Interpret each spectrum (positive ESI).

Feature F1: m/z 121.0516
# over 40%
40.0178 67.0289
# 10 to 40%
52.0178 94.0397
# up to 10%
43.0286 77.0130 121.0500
Purine, C5H4N4, [M+H]+, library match (level 2). SMILES c1ncc2nc[nH]c2n1. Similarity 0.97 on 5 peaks. tR 1230 s.
Assigned peaks: 40.0178 C2H2N+; 52.0178 C3H2N+; 67.0289 C3H3N2+; 94.0397 C4H4N3+; 121.0500 C5H5N4+ (precursor)

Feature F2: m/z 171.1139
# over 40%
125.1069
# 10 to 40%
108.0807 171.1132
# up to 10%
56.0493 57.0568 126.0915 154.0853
Ion C8H15N2O2+, likely [M+H]+ of C8H14N2O2; structure open. tR 1181 s.
Assigned peaks: 56.0493 C3H6N+; 108.0807 C7H10N+; 125.1069 C7H13N2+; 154.0853 C8H12NO2+; 171.1132 C8H15N2O2+ (precursor)

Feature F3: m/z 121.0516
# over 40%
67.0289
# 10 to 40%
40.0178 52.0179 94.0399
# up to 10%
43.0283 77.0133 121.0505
Purine, C5H4N4, [M+H]+, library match (level 2). SMILES c1ncc2nc[nH]c2n1. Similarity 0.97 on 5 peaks. tR 1167 s.
Assigned peaks: 40.0178 C2H2N+; 52.0179 C3H2N+; 67.0289 C3H3N2+; 94.0399 C4H4N3+; 121.0505 C5H5N4+ (precursor)

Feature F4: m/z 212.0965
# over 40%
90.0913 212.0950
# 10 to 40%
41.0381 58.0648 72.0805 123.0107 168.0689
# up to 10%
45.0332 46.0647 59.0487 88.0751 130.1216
Composition C7H18NO4S+; not identified further. Likely class: Organic sulfonic acids and derivatives. tR 1193 s.
Assigned peaks: 41.0381 C3H5+; 45.0332 C2H5O+; 46.0647 C2H8N+; 58.0648 C3H8N+; 59.0487 C3H7O+; 72.0805 C4H10N+; 88.0751 C4H10NO+; 90.0913 C4H12NO+; 123.0107 C3H7O3S+; 168.0689 C5H14NO3S+; 212.0950 C7H18NO4S+ (precursor)

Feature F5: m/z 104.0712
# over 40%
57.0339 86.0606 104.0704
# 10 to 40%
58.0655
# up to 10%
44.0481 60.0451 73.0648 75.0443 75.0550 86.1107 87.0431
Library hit: 3-aminoisobutanoic acid; C4H9NO2; [M+H]+; CC(CN)C(=O)O. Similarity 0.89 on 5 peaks. tR 1250 s.
Assigned peaks: 57.0339 C3H5O+; 75.0443 C3H7O2+; 86.0606 C4H8NO+; 87.0431 C4H7O2+; 104.0704 C4H10NO2+ (precursor)

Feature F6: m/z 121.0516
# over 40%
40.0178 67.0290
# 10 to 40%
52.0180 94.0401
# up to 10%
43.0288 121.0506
[M+H]+, C5H4N4, c1ncc2nc[nH]c2n1, Purine [level 2]. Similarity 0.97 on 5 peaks. tR 1227 s.
Assigned peaks: 40.0178 C2H2N+; 52.0180 C3H2N+; 67.0290 C3H3N2+; 94.0401 C4H4N3+; 121.0506 C5H5N4+ (precursor)

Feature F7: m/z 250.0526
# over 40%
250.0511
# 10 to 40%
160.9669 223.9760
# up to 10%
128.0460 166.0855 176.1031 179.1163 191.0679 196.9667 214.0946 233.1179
Composition C7H17KNO4S+; not identified further. Another ion of the same compound would help confirm this. tR 1253 s.
Assigned peaks: 160.9669 C3H6KO3S+; 250.0511 C7H17KNO4S+ (precursor)

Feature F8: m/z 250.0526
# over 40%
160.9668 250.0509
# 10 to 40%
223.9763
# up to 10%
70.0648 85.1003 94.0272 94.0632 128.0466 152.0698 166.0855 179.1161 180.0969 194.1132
Composition C7H17KNO4S+; not identified further. Another ion of the same compound would help confirm this. tR 1256 s.
Assigned peaks: 128.0466 C4H11KNO+; 160.9668 C3H6KO3S+; 250.0509 C7H17KNO4S+ (precursor)

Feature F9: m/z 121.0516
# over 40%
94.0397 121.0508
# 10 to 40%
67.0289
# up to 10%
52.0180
[M+H]+ of Purine (C5H4N4); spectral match. c1ncc2nc[nH]c2n1. tR 1196 s.
Assigned peaks: 52.0180 C3H2N+; 67.0289 C3H3N2+; 94.0397 C4H4N3+; 121.0508 C5H5N4+ (precursor)

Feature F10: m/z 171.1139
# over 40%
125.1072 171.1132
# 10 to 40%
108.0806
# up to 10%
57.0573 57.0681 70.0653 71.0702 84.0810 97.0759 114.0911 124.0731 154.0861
Ion C8H15N2O2+, likely [M+H]+ of C8H14N2O2; structure open. Likely class: Carboxylic acids and derivatives. tR 1176 s.
Assigned peaks: 84.0810 C5H10N+; 97.0759 C5H9N2+; 108.0806 C7H10N+; 125.1072 C7H13N2+; 154.0861 C8H12NO2+; 171.1132 C8H15N2O2+ (precursor)

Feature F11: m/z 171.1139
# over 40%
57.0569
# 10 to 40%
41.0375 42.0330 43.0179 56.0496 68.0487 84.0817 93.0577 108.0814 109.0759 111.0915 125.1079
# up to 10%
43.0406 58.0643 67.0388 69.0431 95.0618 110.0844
Ion C8H15N2O2+, likely [M+H]+ of C8H14N2O2; structure open. tR 1212 s.
Assigned peaks: 42.0330 C2H4N+; 43.0179 C2H3O+; 56.0496 C3H6N+; 58.0643 C3H8N+; 68.0487 C4H6N+; 93.0577 C6H7N+•; 108.0814 C7H10N+; 109.0759 C6H9N2+; 111.0915 C6H11N2+; 125.1079 C7H13N2+

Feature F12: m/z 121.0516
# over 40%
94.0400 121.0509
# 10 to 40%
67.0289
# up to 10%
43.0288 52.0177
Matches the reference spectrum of Purine. Formula C5H4N4, ion [M+H]+, structure c1ncc2nc[nH]c2n1. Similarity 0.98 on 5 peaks. tR 1230 s.
Assigned peaks: 52.0177 C3H2N+; 67.0289 C3H3N2+; 94.0400 C4H4N3+; 121.0509 C5H5N4+ (precursor)

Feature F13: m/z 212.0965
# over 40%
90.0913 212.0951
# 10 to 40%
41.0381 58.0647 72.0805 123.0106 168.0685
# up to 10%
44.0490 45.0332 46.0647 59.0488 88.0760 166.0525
Composition C7H18NO4S+; not identified further. tR 1163 s.
Assigned peaks: 41.0381 C3H5+; 44.0490 C2H6N+; 45.0332 C2H5O+; 46.0647 C2H8N+; 58.0647 C3H8N+; 59.0488 C3H7O+; 72.0805 C4H10N+; 88.0760 C4H10NO+; 90.0913 C4H12NO+; 123.0106 C3H7O3S+; 168.0685 C5H14NO3S+; 212.0951 C7H18NO4S+ (precursor)

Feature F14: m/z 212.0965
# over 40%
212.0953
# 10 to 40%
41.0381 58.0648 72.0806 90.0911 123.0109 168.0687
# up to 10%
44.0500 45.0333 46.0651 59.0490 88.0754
Composition C7H18NO4S+; not identified further. tR 1252 s.
Assigned peaks: 41.0381 C3H5+; 45.0333 C2H5O+; 46.0651 C2H8N+; 58.0648 C3H8N+; 59.0490 C3H7O+; 72.0806 C4H10N+; 88.0754 C4H10NO+; 90.0911 C4H12NO+; 123.0109 C3H7O3S+; 168.0687 C5H14NO3S+; 212.0953 C7H18NO4S+ (precursor)

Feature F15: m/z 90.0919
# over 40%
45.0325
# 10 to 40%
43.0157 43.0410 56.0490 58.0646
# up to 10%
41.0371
Ion C4H12NO+, likely [M+H]+ of C4H11NO; structure open. tR 1207 s.
Assigned peaks: 45.0325 C2H5O+; 56.0490 C3H6N+; 58.0646 C3H8N+
Possible structures for C4H11NO [M+H]+ (probability): 3-Methoxypropylamine, COCCCN: 0.16; 2-methoxy-N-methylethanamine, CNCCOC: 0.06; 2-Amino-2-methylpropan-1-ol, CC(C)(N)CO: 0.04; something else: 0.74

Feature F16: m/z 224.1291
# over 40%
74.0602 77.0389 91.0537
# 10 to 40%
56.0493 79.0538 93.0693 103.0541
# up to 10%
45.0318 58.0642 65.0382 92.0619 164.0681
Composition C12H18NO3+; not identified further. tR 1235 s.
Assigned peaks: 56.0493 C3H6N+; 58.0642 C3H8N+; 65.0382 C5H5+; 74.0602 C3H8NO+; 77.0389 C6H5+; 79.0538 C6H7+; 91.0537 C7H7+; 93.0693 C7H9+; 103.0541 C8H7+

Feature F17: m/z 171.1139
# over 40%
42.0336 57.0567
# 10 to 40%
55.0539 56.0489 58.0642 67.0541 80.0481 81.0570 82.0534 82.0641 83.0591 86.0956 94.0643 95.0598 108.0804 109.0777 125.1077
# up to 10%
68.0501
Ion C8H15N2O2+, likely [M+H]+ of C8H14N2O2; structure open. tR 1215 s.
Assigned peaks: 42.0336 C2H4N+; 55.0539 C4H7+; 56.0489 C3H6N+; 58.0642 C3H8N+; 67.0541 C5H7+; 68.0501 C4H6N+; 82.0641 C5H8N+; 86.0956 C5H12N+; 94.0643 C6H8N+; 95.0598 C5H7N2+; 108.0804 C7H10N+; 125.1077 C7H13N2+

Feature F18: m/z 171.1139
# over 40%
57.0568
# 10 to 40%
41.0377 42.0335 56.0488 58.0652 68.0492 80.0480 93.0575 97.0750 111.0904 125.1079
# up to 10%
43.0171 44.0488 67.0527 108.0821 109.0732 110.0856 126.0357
Ion C8H15N2O2+, likely [M+H]+ of C8H14N2O2; structure open. tR 1177 s.
Assigned peaks: 41.0377 C3H5+; 42.0335 C2H4N+; 43.0171 C2H3O+; 44.0488 C2H6N+; 56.0488 C3H6N+; 58.0652 C3H8N+; 68.0492 C4H6N+; 93.0575 C6H7N+•; 97.0750 C5H9N2+; 125.1079 C7H13N2+

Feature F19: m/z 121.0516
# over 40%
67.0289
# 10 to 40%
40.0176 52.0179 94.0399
Level 2: Purine | C5H4N4 | [M+H]+ | c1ncc2nc[nH]c2n1. tR 1200 s.
Assigned peaks: 40.0176 C2H2N+; 52.0179 C3H2N+; 67.0289 C3H3N2+; 94.0399 C4H4N3+

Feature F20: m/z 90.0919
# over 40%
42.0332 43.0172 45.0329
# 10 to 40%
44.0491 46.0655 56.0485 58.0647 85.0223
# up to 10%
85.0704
Ion C4H12NO+, likely [M+H]+ of C4H11NO; structure open. tR 1242 s.
Assigned peaks: 42.0332 C2H4N+; 43.0172 C2H3O+; 44.0491 C2H6N+; 45.0329 C2H5O+; 46.0655 C2H8N+; 56.0485 C3H6N+; 58.0647 C3H8N+
Possible structures for C4H11NO [M+H]+ (probability): Dimethylethanolamine, CN(C)CCO: 0.36; something else: 0.64

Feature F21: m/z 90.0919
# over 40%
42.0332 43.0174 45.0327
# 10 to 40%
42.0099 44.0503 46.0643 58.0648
Ion C4H12NO+, likely [M+H]+ of C4H11NO; structure open. tR 1204 s.
Assigned peaks: 42.0332 C2H4N+; 43.0174 C2H3O+; 44.0503 C2H6N+; 45.0327 C2H5O+; 46.0643 C2H8N+; 58.0648 C3H8N+
Possible structures for C4H11NO [M+H]+ (probability): Dimethylethanolamine, CN(C)CCO: 0.36; something else: 0.64

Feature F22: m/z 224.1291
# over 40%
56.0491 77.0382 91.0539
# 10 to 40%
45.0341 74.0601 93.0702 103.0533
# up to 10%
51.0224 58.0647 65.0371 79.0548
Composition C12H18NO3+; not identified further. tR 1210 s.
Assigned peaks: 45.0341 C2H5O+; 51.0224 C4H3+; 56.0491 C3H6N+; 58.0647 C3H8N+; 74.0601 C3H8NO+; 77.0382 C6H5+; 79.0548 C6H7+; 91.0539 C7H7+; 93.0702 C7H9+; 103.0533 C8H7+

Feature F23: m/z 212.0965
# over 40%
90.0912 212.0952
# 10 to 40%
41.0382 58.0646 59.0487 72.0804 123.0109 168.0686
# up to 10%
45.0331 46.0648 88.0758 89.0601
Composition C7H18NO4S+; not identified further. Likely class: Organic sulfonic acids and derivatives. tR 1223 s.
Assigned peaks: 41.0382 C3H5+; 45.0331 C2H5O+; 46.0648 C2H8N+; 58.0646 C3H8N+; 59.0487 C3H7O+; 72.0804 C4H10N+; 88.0758 C4H10NO+; 90.0912 C4H12NO+; 123.0109 C3H7O3S+; 168.0686 C5H14NO3S+; 212.0952 C7H18NO4S+ (precursor)

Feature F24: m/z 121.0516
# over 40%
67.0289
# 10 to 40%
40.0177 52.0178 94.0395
Level 2: Purine | C5H4N4 | [M+H]+ | c1ncc2nc[nH]c2n1 No standard was run, so an isomer is possible. tR 1170 s.
Assigned peaks: 40.0177 C2H2N+; 52.0178 C3H2N+; 67.0289 C3H3N2+; 94.0395 C4H4N3+

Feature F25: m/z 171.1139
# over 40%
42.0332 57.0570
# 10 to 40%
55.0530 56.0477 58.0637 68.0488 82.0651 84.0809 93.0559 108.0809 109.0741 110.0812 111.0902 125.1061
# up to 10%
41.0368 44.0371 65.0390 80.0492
Ion C8H15N2O2+, likely [M+H]+ of C8H14N2O2; structure open. tR 1182 s.
Assigned peaks: 42.0332 C2H4N+; 65.0390 C5H5+; 68.0488 C4H6N+; 80.0492 C5H6N+; 82.0651 C5H8N+; 84.0809 C5H10N+; 108.0809 C7H10N+

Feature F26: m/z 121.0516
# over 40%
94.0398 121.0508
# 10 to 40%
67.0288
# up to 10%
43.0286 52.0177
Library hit: Purine; C5H4N4; [M+H]+; c1ncc2nc[nH]c2n1. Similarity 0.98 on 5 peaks. tR 1169 s.
Assigned peaks: 52.0177 C3H2N+; 67.0288 C3H3N2+; 94.0398 C4H4N3+; 121.0508 C5H5N4+ (precursor)

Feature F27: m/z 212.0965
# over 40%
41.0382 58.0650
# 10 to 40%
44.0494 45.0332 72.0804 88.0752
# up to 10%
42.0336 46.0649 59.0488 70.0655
Composition C7H18NO4S+; not identified further. Likely class: Organic sulfonic acids and derivatives. tR 1160 s.
Assigned peaks: 41.0382 C3H5+; 44.0494 C2H6N+; 45.0332 C2H5O+; 46.0649 C2H8N+; 58.0650 C3H8N+; 59.0488 C3H7O+; 72.0804 C4H10N+; 88.0752 C4H10NO+

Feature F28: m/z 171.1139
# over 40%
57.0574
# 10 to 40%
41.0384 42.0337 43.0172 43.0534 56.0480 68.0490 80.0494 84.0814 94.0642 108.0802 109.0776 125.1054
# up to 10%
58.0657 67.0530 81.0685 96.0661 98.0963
Ion C8H15N2O2+, likely [M+H]+ of C8H14N2O2; structure open. tR 1244 s.
Assigned peaks: 41.0384 C3H5+; 42.0337 C2H4N+; 43.0172 C2H3O+; 43.0534 C3H7+; 58.0657 C3H8N+; 68.0490 C4H6N+; 80.0494 C5H6N+; 84.0814 C5H10N+; 94.0642 C6H8N+; 98.0963 C6H12N+; 108.0802 C7H10N+

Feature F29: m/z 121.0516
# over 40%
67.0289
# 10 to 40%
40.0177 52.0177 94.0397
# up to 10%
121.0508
C5H4N4, seen as [M+H]+. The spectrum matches Purine, c12cncnc1[nH]cn2 (MSI level 2). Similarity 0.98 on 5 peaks. tR 1197 s.
Assigned peaks: 40.0177 C2H2N+; 52.0177 C3H2N+; 67.0289 C3H3N2+; 94.0397 C4H4N3+; 121.0508 C5H5N4+ (precursor)

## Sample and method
Organism: Mus musculus
Mass spectrometer: Agilent 6545 series quadrupole
Mouse group: B
Strain: C57BL/6
Time: day 5
Material: feces
Title: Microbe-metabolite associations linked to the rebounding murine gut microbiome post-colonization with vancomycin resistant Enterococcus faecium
